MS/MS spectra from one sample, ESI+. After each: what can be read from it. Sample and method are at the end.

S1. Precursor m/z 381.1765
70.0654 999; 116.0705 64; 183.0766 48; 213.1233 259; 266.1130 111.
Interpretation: Likely formula C17H24N4O6 ([M+H]+, ion C17H25N4O6+). Likely class: Polypeptides. It comes off at 0.9 min.
Assigned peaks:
- 70.0654 C4H8N+
- 116.0705 C5H10NO2+
- 183.0766 C8H11N2O3+ (loss of C9H14N2O3)
- 213.1233 C10H17N2O3+ (loss of C7H8N2O3)
- 266.1130 C12H16N3O4+ (loss of C5H9NO2)
Structure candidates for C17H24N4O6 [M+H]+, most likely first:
- O=C1CCC(C(=O)NCC(=O)N2CCCC2C(=O)N2CCCC2C(=O)O)N1 (in silico): 0.20
- other: 0.80

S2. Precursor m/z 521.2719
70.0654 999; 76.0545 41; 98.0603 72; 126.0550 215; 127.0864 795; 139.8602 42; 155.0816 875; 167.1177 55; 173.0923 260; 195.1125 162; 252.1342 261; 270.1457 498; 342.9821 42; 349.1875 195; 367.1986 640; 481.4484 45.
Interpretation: Likely formula C24H36N6O7 ([M+H]+, ion C24H37N6O7+). Likely class: Polypeptides. It comes off at 1.0 min.
Assigned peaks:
- 70.0654 C4H8N+
- 98.0603 C5H8NO+
- 126.0550 C6H8NO2+
- 127.0864 C6H11N2O+
- 155.0816 C7H11N2O2+
- 167.1177 C9H15N2O+
- 173.0923 C7H13N2O3+
- 195.1125 C10H15N2O2+
- 252.1342 C12H18N3O3+
- 349.1875 C17H25N4O4+ (loss of C7H12N2O3)
Structure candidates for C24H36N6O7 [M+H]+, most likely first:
- NCC(=O)N1CCCC1C(=O)N1CCCC1C(=O)N1CCCC1C(=O)N1CCCC1C(=O)NCC(=O)O (in silico): 0.19
- O=C(NCC(=O)N1CCCC1C(=O)N1CCCC1C(=O)NCC(=O)N1CCCC1C(=O)O)C1CCCN1: 0.11
- other: 0.70

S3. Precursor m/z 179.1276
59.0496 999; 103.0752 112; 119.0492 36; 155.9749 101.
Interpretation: Likely formula C8H18O4 ([M+H]+, ion C8H19O4+). Likely class: Organooxygen compounds. It comes off at 1.0 min.
Assigned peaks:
- 59.0496 C3H7O+ (loss of C5H12O3)
- 103.0752 C5H11O2+ (loss of C3H8O2)
Structure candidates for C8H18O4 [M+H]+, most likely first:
- 2-(2-(2-ethoxyethoxy)ethoxy)ethanol, COCCOCCOCCOC: 0.30
- 1-[2-(2-hydroxypropoxy)ethoxy]propan-2-ol, CC(O)COCCOCC(C)O: 0.04
- other: 0.66

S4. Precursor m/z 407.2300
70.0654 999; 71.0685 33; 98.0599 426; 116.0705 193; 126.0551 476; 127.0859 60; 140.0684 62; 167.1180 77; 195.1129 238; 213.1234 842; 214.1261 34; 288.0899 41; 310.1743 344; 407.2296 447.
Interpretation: Likely formula C20H30N4O5 ([M+H]+, ion C20H31N4O5+). It comes off at 1.0 min.
Assigned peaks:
- 70.0654 C4H8N+
- 98.0599 C5H8NO+
- 116.0705 C5H10NO2+
- 126.0551 C6H8NO2+
- 127.0859 C6H11N2O+
- 167.1180 C9H15N2O+
- 195.1129 C10H15N2O2+
- 213.1234 C10H17N2O3+ (loss of C10H14N2O2)
- 407.2296 C20H31N4O5+ precursor
Structure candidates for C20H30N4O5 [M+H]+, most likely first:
- O=C(O)C1CCCN1C(=O)C1CCCN1C(=O)C1CCCN1C(=O)C1CCCN1 (in silico): 0.22
- O=C(OC(=O)C1CCCN1C(=O)C1CCCN1)C1CCCN1C(=O)C1CCCN1: 0.04
- other: 0.74

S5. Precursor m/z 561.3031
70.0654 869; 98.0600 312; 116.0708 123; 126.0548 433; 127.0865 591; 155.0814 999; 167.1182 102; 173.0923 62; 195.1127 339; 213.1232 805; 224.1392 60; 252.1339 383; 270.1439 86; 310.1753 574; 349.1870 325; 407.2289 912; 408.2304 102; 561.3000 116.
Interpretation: Likely formula C27H40N6O7 ([M+H]+, ion C27H41N6O7+). Likely class: Polypeptides. It comes off at 1.1 min.
Assigned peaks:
- 70.0654 C4H8N+
- 98.0600 C5H8NO+
- 116.0708 C5H10NO2+
- 126.0548 C6H8NO2+
- 127.0865 C6H11N2O+
- 155.0814 C7H11N2O2+
- 167.1182 C9H15N2O+
- 173.0923 C7H13N2O3+
- 195.1127 C10H15N2O2+
- 213.1232 C10H17N2O3+
- 224.1392 C11H18N3O2+
- 252.1339 C12H18N3O3+
- 270.1439 C12H20N3O4+
- 310.1753 C15H24N3O4+
- 349.1870 C17H25N4O4+
- 407.2289 C20H31N4O5+ (loss of C7H10N2O2)
- 561.3000 C27H41N6O7+ precursor
Structure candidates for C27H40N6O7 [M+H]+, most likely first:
- NCC(=O)N1CCCC1C(=O)N1CCCC1C(=O)N1CCCC1C(=O)N1CCCC1C(=O)N1CCCC1C(=O)O: 0.47
- O=C(NCC(=O)N1CCCC1C(=O)N1CCCC1C(=O)N1CCCC1C(=O)N1CCCC1C(=O)O)C1CCCN1 (in silico): 0.03
- other: 0.50

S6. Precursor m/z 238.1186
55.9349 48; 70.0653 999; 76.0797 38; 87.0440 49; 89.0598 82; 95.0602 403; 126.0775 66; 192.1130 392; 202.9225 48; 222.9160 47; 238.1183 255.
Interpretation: Likely formula C11H15N3O3 ([M+H]+, ion C11H16N3O3+). Likely class: Carboxylic acids and derivatives. It comes off at 1.1 min.
Assigned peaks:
- 70.0653 C4H8N+ (loss of C7H8N2O3)
- 87.0440 C4H7O2+ (loss of C7H9N3O)
- 95.0602 C5H7N2+ (loss of C6H9NO3)
- 192.1130 C10H14N3O+ (loss of CH2O2)
- 238.1183 C11H16N3O3+ precursor

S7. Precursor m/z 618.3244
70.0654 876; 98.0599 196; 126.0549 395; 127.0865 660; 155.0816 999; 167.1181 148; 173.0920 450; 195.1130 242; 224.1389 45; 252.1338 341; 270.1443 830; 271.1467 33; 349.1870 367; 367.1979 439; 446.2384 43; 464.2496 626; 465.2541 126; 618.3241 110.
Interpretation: Likely formula C29H43N7O8 ([M+H]+, ion C29H44N7O8+). Likely class: Polypeptides. It comes off at 1.2 min.
Assigned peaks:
- 70.0654 C4H8N+
- 98.0599 C5H8NO+
- 126.0549 C6H8NO2+
- 127.0865 C6H11N2O+
- 155.0816 C7H11N2O2+
- 167.1181 C9H15N2O+
- 173.0920 C7H13N2O3+
- 195.1130 C10H15N2O2+
- 224.1389 C11H18N3O2+
- 252.1338 C12H18N3O3+
- 270.1443 C12H20N3O4+
- 349.1870 C17H25N4O4+
- 367.1979 C17H27N4O5+
- 446.2384 C22H32N5O5+ (loss of C7H12N2O3)
- 464.2496 C22H34N5O6+ (loss of C7H10N2O2)
- 618.3241 C29H44N7O8+ precursor
Structure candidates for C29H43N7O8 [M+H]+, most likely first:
- NCC(=O)N1CCCC1C(=O)N1CCCC1C(=O)N1CCCC1C(=O)N1CCCC1C(=O)N1CCCC1C(=O)NCC(=O)O (in silico): 0.20
- other: 0.80

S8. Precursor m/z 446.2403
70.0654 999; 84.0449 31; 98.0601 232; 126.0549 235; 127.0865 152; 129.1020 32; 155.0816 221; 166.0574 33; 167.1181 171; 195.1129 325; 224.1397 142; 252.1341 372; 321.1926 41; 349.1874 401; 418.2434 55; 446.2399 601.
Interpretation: Likely formula C22H31N5O5 ([M+H]+, ion C22H32N5O5+). Likely class: Carboxylic acids and derivatives. It comes off at 1.2 min.
Assigned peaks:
- 70.0654 C4H8N+
- 98.0601 C5H8NO+
- 126.0549 C6H8NO2+
- 127.0865 C6H11N2O+
- 155.0816 C7H11N2O2+
- 167.1181 C9H15N2O+
- 195.1129 C10H15N2O2+
- 224.1397 C11H18N3O2+
- 252.1341 C12H18N3O3+ (loss of C10H14N2O2)
- 321.1926 C16H25N4O3+ (loss of C6H7NO2)
- 349.1874 C17H25N4O4+ (loss of C5H7NO)
- 418.2434 C21H32N5O4+ (loss of CO)
- 446.2399 C22H32N5O5+ precursor
Structure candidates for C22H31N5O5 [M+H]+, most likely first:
- O=C1NCC(=O)N2CCCC2C(=O)N2CCCC2C(=O)N2CCCC2C(=O)N2CCCC12 (in silico): 0.20
- other: 0.80

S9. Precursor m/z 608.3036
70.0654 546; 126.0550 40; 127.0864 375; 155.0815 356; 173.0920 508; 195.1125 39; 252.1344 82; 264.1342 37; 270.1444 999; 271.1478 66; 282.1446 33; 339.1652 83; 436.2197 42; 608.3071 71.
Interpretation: Likely formula C27H41N7O9 ([M+H]+, ion C27H42N7O9+). Likely class: Polypeptides. It comes off at 1.3 min.
Assigned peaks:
- 70.0654 C4H8N+
- 127.0864 C6H11N2O+
- 155.0815 C7H11N2O2+
- 173.0920 C7H13N2O3+
- 252.1344 C12H18N3O3+
- 270.1444 C12H20N3O4+
- 436.2197 C20H30N5O6+ (loss of C7H12N2O3)
- 608.3071 C27H42N7O9+ precursor

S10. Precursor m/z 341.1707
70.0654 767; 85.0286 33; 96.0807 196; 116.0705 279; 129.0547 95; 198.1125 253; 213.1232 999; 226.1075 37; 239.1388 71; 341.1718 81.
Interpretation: Likely formula C16H24N2O6 ([M+H]+, ion C16H25N2O6+). Likely class: Carboxylic acids and derivatives. It comes off at 1.3 min.
Assigned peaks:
- 70.0654 C4H8N+
- 96.0807 C6H10N+
- 116.0705 C5H10NO2+
- 129.0547 C6H9O3+
- 198.1125 C10H16NO3+ (loss of C6H9NO3)
- 213.1232 C10H17N2O3+ (loss of C6H8O3)
- 239.1388 C12H19N2O3+ (loss of C4H6O3)
- 341.1718 C16H25N2O6+ precursor

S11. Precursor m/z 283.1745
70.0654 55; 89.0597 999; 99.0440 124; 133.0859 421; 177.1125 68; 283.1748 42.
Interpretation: Neutral formula C12H26O7 ([M+H]+); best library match Hexaethylene glycol, SMILES OCCOCCOCCOCCOCCOCCO. Belongs to Organic oxygen compounds / Organooxygen compounds. It comes off at 1.4 min.
Assigned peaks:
- 89.0597 C4H9O2+ from *CCOCCO
- 133.0859 C6H13O3+ from *CCOCCOCCO
- 177.1125 C8H17O4+ from *CCOCCOCCOCCO
- 283.1748 C12H27O7+ precursor

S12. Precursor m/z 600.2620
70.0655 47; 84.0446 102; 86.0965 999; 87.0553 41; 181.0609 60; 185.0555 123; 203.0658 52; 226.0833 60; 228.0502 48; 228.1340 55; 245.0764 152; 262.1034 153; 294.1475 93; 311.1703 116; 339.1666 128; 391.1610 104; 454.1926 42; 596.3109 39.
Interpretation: Likely formula C24H37N7O11 ([M+H]+, ion C24H38N7O11+). It comes off at 1.4 min.
Assigned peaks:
- 70.0655 C4H8N+
- 84.0446 C4H6NO+
- 86.0965 C5H12N+
- 87.0553 C3H7N2O+
- 181.0609 C8H9N2O3+
- 185.0555 C7H9N2O4+
- 203.0658 C7H11N2O5+
- 226.0833 C10H8N7+
- 228.0502 C9H10NO6+
- 228.1340 C10H18N3O3+
- 245.0764 C9H13N2O6+
- 262.1034 C9H16N3O6+
- 339.1666 C15H23N4O5+
- 454.1926 C19H28N5O8+ (loss of C5H10N2O3)

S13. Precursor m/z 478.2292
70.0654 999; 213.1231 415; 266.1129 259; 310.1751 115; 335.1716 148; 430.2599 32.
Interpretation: Likely formula C22H31N5O7 ([M+H]+, ion C22H32N5O7+). It comes off at 1.5 min.
Assigned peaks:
- 70.0654 C4H8N+
- 213.1231 C10H17N2O3+
- 266.1129 C12H16N3O4+
- 310.1751 C15H24N3O4+ (loss of C7H8N2O3)
- 335.1716 C16H23N4O4+ (loss of C6H9NO3)
Structure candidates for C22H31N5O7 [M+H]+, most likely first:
- O=C1CCC(C(=O)NCC(=O)N2CCCC2C(=O)N2CCCC2C(=O)N2CCCC2C(=O)O)N1 (in silico): 0.20
- other: 0.80

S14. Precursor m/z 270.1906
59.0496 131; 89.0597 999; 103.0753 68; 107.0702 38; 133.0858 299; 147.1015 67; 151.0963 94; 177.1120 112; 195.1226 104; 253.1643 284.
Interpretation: Likely formula C11H24O6 ([M+NH4]+, ion C11H28NO6+). Likely class: Organooxygen compounds. It comes off at 1.6 min.
Assigned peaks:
- 59.0496 C3H7O+
- 89.0597 C4H9O2+ (loss of C7H19NO4)
- 103.0753 C5H11O2+ (loss of C6H17NO4)
- 133.0858 C6H13O3+ (loss of C5H15NO3)
- 147.1015 C7H15O3+ (loss of C4H13NO3)
- 151.0963 C6H15O4+ (loss of C5H13NO2)
- 177.1120 C8H17O4+ (loss of C3H11NO2)
- 195.1226 C8H19O5+ (loss of C3H9NO)
- 253.1643 C11H25O6+ (loss of NH3)
Structure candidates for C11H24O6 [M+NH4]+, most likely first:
- CC(CO)OCCOCCOCCOCCO (in silico): 0.10
- CC(O)COCCOCCOCCOCCO: 0.10
- 2,5,8,11,14-Pentaoxahexadecan-16-ol, COCCOCCOCCOCCOCCO: 0.07
- other: 0.73

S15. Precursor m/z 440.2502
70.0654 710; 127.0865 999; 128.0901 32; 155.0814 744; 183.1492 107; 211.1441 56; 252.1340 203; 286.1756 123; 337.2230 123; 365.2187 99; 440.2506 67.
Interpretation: Likely formula C20H33N5O6 ([M+H]+, ion C20H34N5O6+). Likely class: Polypeptides. It comes off at 1.6 min.
Assigned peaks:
- 70.0654 C4H8N+
- 127.0865 C6H11N2O+
- 155.0814 C7H11N2O2+
- 183.1492 C10H19N2O+
- 211.1441 C11H19N2O2+
- 252.1340 C12H18N3O3+ (loss of C8H16N2O3)
- 286.1756 C13H24N3O4+ (loss of C7H10N2O2)
- 337.2230 C17H29N4O3+ (loss of C3H5NO3)
- 365.2187 C18H29N4O4+ (loss of C2H5NO2)
- 440.2506 C20H34N5O6+ precursor
Structure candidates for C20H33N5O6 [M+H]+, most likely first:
- CCC(C)C(NC(=O)C1CCCN1C(=O)C1CCCN1C(=O)CN)C(=O)NCC(=O)O (in silico): 0.08
- CC(C)CC(NC(=O)C1CCCN1C(=O)C1CCCN1C(=O)CN)C(=O)NCC(=O)O (in silico): 0.04
- other: 0.88

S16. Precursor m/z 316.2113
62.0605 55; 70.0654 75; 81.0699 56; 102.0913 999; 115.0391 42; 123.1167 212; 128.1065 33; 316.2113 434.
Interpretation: Likely formula C16H29NO5 ([M+H]+, ion C16H30NO5+). Likely class: Fatty Acyls. It comes off at 1.9 min.
Assigned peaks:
- 62.0605 C2H8NO+
- 70.0654 C4H8N+
- 81.0699 C6H9+
- 102.0913 C5H12NO+
- 115.0391 C5H7O3+
- 123.1167 C9H15+ (loss of C7H15NO5)
- 316.2113 C16H30NO5+ precursor
Structure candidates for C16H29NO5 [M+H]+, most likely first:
- COC(=O)CCC(=O)OCCN1C(C)(C)CC(O)CC1(C)C: 0.11
- CC1(C)CC(OC(=O)CCCC(=O)O)CC(C)(C)N1CCO (in silico): 0.03
- COC(=O)CCC(=O)OC1CC(C)(C)N(CCO)C(C)(C)C1 (in silico): 0.03
- other: 0.83

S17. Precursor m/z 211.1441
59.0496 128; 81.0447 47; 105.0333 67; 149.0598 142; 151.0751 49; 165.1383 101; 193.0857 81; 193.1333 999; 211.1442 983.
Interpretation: Likely formula C11H18N2O2 ([M+H]+, ion C11H19N2O2+). It comes off at 1.9 min.
Assigned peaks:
- 59.0496 C3H7O+ (loss of C8H12N2O)
- 81.0447 C4H5N2+ (loss of C7H14O2)
- 105.0333 C7H5O+ (loss of C4H14N2O)
- 151.0751 C9H11O2+ (loss of C2H8N2)
- 165.1383 C10H17N2+ (loss of CH2O2)
- 193.1333 C11H17N2O+ (loss of H2O)
- 211.1442 C11H19N2O2+ precursor
Structure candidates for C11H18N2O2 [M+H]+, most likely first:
- 8-(1H-imidazol-5-yl)octanoic acid, O=C(O)CCCCCCCc1cnc[nH]1: 0.38
- other: 0.62

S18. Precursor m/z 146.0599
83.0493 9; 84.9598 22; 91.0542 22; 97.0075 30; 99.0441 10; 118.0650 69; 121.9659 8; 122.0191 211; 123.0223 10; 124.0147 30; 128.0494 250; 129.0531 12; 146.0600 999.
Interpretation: Ion formula C9H8NO+; adduct and structure open. It comes off at 2.0 min.
Assigned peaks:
- 91.0542 C7H7+ (loss of C2HNO)
- 118.0650 C8H8N+ (loss of CO)
- 128.0494 C9H6N+ (loss of H2O)
- 146.0600 C9H8NO+ precursor

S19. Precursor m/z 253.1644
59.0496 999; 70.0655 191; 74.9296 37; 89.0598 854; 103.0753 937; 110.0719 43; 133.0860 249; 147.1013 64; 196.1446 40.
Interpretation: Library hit: 2,5,8,11,14-Pentaoxahexadecan-16-ol; C11H24O6; [M+H]+; COCCOCCOCCOCCOCCO. (Organic oxygen compounds / Organooxygen compounds). It comes off at 2.0 min.
Assigned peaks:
- 59.0496 C3H7O+ (loss of C8H18O5)
- 89.0598 C4H9O2+ (loss of C7H16O4)
- 103.0753 C5H11O2+ from *CCOCCOC
- 133.0860 C6H13O3+ (loss of C5H12O3)
- 147.1013 C7H15O3+ from *CCOCCOCCOC

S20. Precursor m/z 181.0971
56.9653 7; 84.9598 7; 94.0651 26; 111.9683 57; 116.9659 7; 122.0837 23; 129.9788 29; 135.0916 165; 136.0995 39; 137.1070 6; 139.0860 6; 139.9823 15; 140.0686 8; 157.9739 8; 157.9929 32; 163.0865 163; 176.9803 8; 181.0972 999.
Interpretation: Ion formula C9H13N2O2+; adduct and structure open. It comes off at 2.0 min.
Assigned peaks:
- 94.0651 C6H8N+ (loss of C3H5NO2)
- 122.0837 C7H10N2+•
- 135.0916 C8H11N2+ (loss of CH2O2)
- 136.0995 C8H12N2+•
- 163.0865 C9H11N2O+ (loss of H2O)
- 181.0972 C9H13N2O2+ precursor

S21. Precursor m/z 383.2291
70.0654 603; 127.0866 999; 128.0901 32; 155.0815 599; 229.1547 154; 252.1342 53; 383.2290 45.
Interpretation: Likely formula C18H30N4O5 ([M+H]+, ion C18H31N4O5+). Likely class: Polypeptides. It comes off at 2.1 min.
Assigned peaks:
- 70.0654 C4H8N+
- 127.0866 C6H11N2O+
- 155.0815 C7H11N2O2+
- 229.1547 C11H21N2O3+ (loss of C7H10N2O2)
- 252.1342 C12H18N3O3+ (loss of C6H13NO2)
- 383.2290 C18H31N4O5+ precursor
Structure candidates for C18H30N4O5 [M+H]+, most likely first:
- CC(C)CC(NC(=O)C1CCCN1C(=O)C1CCCN1C(=O)CN)C(=O)O (in silico): 0.10
- CCC(C)C(NC(=O)C1CCCN1C(=O)C1CCCN1C(=O)CN)C(=O)O (in silico): 0.06
- other: 0.84

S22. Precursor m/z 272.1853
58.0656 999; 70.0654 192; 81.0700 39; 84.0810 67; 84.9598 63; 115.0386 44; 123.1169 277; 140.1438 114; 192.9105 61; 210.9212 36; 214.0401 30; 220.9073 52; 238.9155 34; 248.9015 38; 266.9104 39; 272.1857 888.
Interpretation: Likely formula C14H25NO4 ([M+H]+, ion C14H26NO4+). Likely class: Fatty Acyls. It comes off at 2.1 min.
Assigned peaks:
- 58.0656 C3H8N+
- 70.0654 C4H8N+
- 84.0810 C5H10N+ (loss of C9H16O4)
- 115.0386 C5H7O3+ (loss of C9H19NO)
- 123.1169 C9H15+ (loss of C5H11NO4)
- 140.1438 C9H18N+ (loss of C5H8O4)
- 272.1857 C14H26NO4+ precursor
Structure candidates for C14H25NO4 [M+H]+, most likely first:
- COC(=O)CCC(=O)OC1CC(C)(C)NC(C)(C)C1: 0.25
- CC1(C)CC(OC(=O)CCCC(=O)O)CC(C)(C)N1: 0.23
- CC(CC(=O)OC1CC(C)(C)NC(C)(C)C1)C(=O)O: 0.04
- other: 0.48

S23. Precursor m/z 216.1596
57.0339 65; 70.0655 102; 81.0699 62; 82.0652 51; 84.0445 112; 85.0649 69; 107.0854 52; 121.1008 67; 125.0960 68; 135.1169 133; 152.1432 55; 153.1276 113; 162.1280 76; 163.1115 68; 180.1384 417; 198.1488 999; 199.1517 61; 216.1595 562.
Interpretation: Likely formula C11H21NO3 ([M+H]+, ion C11H22NO3+). It comes off at 2.2 min.
Assigned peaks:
- 57.0339 C3H5O+ (loss of C8H17NO2)
- 70.0655 C4H8N+ (loss of C7H14O3)
- 81.0699 C6H9+ (loss of C5H13NO3)
- 82.0652 C5H8N+ (loss of C6H14O3)
- 84.0445 C4H6NO+ (loss of C7H16O2)
- 85.0649 C5H9O+ (loss of C6H13NO2)
- 107.0854 C8H11+ (loss of C3H11NO3)
- 121.1008 C9H13+ (loss of C2H9NO3)
- 125.0960 C8H13O+ (loss of C3H9NO2)
- 135.1169 C10H15+ (loss of CH7NO3)
- 152.1432 C10H18N+ (loss of CH2O2 + H2O)
- 153.1276 C10H17O+ (loss of CH5NO2)
- 162.1280 C11H16N+ (loss of 3 H2O)
- 163.1115 C11H15O+ (loss of 2 H2O + NH3)
- 180.1384 C11H18NO+ (loss of 2 H2O)
- 198.1488 C11H20NO2+ (loss of H2O)
- 216.1595 C11H22NO3+ precursor

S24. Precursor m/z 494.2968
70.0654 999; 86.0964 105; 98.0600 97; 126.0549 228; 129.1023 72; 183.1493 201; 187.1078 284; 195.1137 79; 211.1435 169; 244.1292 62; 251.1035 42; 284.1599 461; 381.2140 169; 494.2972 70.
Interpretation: Likely formula C24H39N5O6 ([M+H]+, ion C24H40N5O6+). Likely class: Polypeptides. It comes off at 2.3 min.
Assigned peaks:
- 70.0654 C4H8N+
- 86.0964 C5H12N+
- 98.0600 C5H8NO+
- 126.0549 C6H8NO2+
- 129.1023 C6H13N2O+
- 183.1493 C10H19N2O+
- 187.1078 C8H15N2O3+
- 211.1435 C11H19N2O2+
- 244.1292 C10H18N3O4+
- 251.1035 C12H15N2O4+
- 284.1599 C13H22N3O4+
- 381.2140 C18H29N4O5+ (loss of C6H11NO)
- 494.2972 C24H40N5O6+ precursor

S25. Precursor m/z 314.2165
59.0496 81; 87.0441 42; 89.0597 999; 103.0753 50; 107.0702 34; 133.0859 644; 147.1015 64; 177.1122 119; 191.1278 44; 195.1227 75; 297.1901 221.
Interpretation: Likely formula C13H28O7 ([M+NH4]+, ion C13H32NO7+). Likely class: Organooxygen compounds. It comes off at 2.3 min.
Assigned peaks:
- 59.0496 C3H7O+
- 87.0441 C4H7O2+
- 89.0597 C4H9O2+
- 103.0753 C5H11O2+
- 133.0859 C6H13O3+ (loss of C7H19NO4)
- 147.1015 C7H15O3+ (loss of C6H17NO4)
- 195.1227 C8H19O5+ (loss of C5H13NO2)
- 297.1901 C13H29O7+ (loss of NH3)
Structure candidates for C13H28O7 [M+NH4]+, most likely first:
- hexaethylene glycol monomethyl ether, COCCOCCOCCOCCOCCOCCO: 0.30
- OCCCOCCOCCOCCOCCOCCO: 0.25
- CC(O)COCCOCCOCCOCCOCCO: 0.07
- other: 0.38

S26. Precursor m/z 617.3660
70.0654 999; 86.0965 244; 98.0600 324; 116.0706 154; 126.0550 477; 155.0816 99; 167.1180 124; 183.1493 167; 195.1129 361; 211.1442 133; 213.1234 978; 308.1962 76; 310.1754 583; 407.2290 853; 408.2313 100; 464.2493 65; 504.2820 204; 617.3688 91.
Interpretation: Likely formula C31H48N6O7 ([M+H]+, ion C31H49N6O7+). It comes off at 2.3 min.
Assigned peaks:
- 70.0654 C4H8N+
- 86.0965 C5H12N+
- 98.0600 C5H8NO+
- 116.0706 C5H10NO2+
- 126.0550 C6H8NO2+
- 155.0816 C7H11N2O2+
- 167.1180 C9H15N2O+
- 183.1493 C10H19N2O+
- 195.1129 C10H15N2O2+
- 211.1442 C11H19N2O2+
- 213.1234 C10H17N2O3+
- 308.1962 C16H26N3O3+
- 310.1754 C15H24N3O4+
- 407.2290 C20H31N4O5+
- 464.2493 C22H34N5O6+ (loss of C9H15NO)
- 504.2820 C25H38N5O6+ (loss of C6H11NO)
- 617.3688 C31H49N6O7+ precursor
Structure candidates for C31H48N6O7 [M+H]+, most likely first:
- CC(C)CC(N)C(=O)N1CCCC1C(=O)N1CCCC1C(=O)N1CCCC1C(=O)N1CCCC1C(=O)N1CCCC1C(=O)O: 0.23
- CCC(C)C(N)C(=O)N1CCCC1C(=O)N1CCCC1C(=O)N1CCCC1C(=O)N1CCCC1C(=O)N1CCCC1C(=O)O (in silico): 0.12
- other: 0.65

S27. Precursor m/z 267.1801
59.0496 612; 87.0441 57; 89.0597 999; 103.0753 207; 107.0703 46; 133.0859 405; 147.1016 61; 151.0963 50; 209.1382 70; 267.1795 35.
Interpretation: Ion formula C12H27O6+; adduct and structure open. Likely class: Organooxygen compounds. It comes off at 2.3 min.
Assigned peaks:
- 59.0496 C3H7O+
- 87.0441 C4H7O2+ (loss of C8H20O4)
- 89.0597 C4H9O2+ (loss of C8H18O4)
- 103.0753 C5H11O2+ (loss of C7H16O4)
- 107.0703 C4H11O3+ (loss of C8H16O3)
- 133.0859 C6H13O3+ (loss of C6H14O3)
- 147.1016 C7H15O3+ (loss of C5H12O3)
- 151.0963 C6H15O4+ (loss of C6H12O2)
- 209.1382 C9H21O5+ (loss of C3H6O)
- 267.1795 C12H27O6+ precursor

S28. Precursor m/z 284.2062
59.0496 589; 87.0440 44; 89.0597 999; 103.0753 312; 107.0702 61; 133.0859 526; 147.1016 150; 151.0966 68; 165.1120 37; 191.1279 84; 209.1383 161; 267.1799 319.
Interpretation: Likely formula C12H26O6 ([M+NH4]+, ion C12H30NO6+). Likely class: Organooxygen compounds. It comes off at 2.3 min.
Assigned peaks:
- 59.0496 C3H7O+
- 87.0440 C4H7O2+ (loss of C8H23NO4)
- 89.0597 C4H9O2+ (loss of C8H21NO4)
- 103.0753 C5H11O2+ (loss of C7H19NO4)
- 107.0702 C4H11O3+ (loss of C8H19NO3)
- 133.0859 C6H13O3+ (loss of C6H17NO3)
- 147.1016 C7H15O3+ (loss of C5H15NO3)
- 151.0966 C6H15O4+ (loss of C6H15NO2)
- 191.1279 C9H19O4+ (loss of C3H11NO2)
- 209.1383 C9H21O5+ (loss of C3H9NO)
- 267.1799 C12H27O6+ (loss of NH3)
Structure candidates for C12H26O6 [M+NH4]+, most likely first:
- CC(CO)OCC(C)OCCOCCOCCO (in silico): 0.05
- CC(O)COC(C)COCCOCCOCCO (in silico): 0.05
- COCCOCCOCCOCCOC(C)CO: 0.03
- other: 0.87

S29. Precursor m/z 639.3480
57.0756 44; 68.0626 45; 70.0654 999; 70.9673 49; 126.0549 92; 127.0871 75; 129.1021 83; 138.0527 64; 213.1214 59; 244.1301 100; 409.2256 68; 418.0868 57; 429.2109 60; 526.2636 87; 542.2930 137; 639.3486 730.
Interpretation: Likely formula C31H48N6O7 ([M+Na]+, ion C31H48N6NaO7+). Another ion of the same compound would help confirm this. It comes off at 2.3 min.
Assigned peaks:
- 70.0654 C4H8N+
- 126.0549 C6H8NO2+
- 127.0871 C6H11N2O+
- 129.1021 C6H13N2O+
- 138.0527 C5H9NNaO2+
- 213.1214 C8H18N2NaO3+
- 429.2109 C20H30N4NaO5+
- 526.2636 C25H37N5NaO6+ (loss of C6H11NO)
- 542.2930 C26H41N5NaO6+ (loss of C5H7NO)
- 639.3486 C31H48N6NaO7+ precursor

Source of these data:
Source: Homo sapiens
Acquired on: Q Exactive
Study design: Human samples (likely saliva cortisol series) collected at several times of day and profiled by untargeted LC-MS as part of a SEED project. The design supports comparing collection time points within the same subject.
Preparation in this study: C18 reversed-phase UHPLC, positive mode, Thermo Q-Exactive; 5 µL injection.
Method: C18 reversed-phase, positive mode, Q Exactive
Time: 10:00
Title: SEED - - part 1 Jan 2018
